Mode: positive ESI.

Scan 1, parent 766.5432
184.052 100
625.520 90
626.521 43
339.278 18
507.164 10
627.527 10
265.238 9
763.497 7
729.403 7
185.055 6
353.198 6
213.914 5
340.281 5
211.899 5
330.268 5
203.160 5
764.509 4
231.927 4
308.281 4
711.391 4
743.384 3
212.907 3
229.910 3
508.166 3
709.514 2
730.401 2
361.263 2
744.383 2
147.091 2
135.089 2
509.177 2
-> PE 38:5, C43H76NO8P, [M+H]+; phosphatidylethanolamine by its class-specific fragments. RT = 8.9 min.
Peaks: 625.520 C41H69O4+ loss of C2H8NO4P

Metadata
Organism: Sarcophyton glaucum
Instrument: maXis
Preparation in this study: Dried coral extracted with dichloromethane-methanol (1:1); internal standard added; reverse-phase C18 LC, ESI positive, maXis QTOF.
Sample: material: soft coral tissue, dried; extract: dichloromethane-methanol (1:1); method: C18 reverse phase, ESI positive, maXis; genotype: clade F; latitude and longitude as deposited: 7.27 N, 134.53 E
Dataset: Sarcophyton coral samples from Palau
Accession: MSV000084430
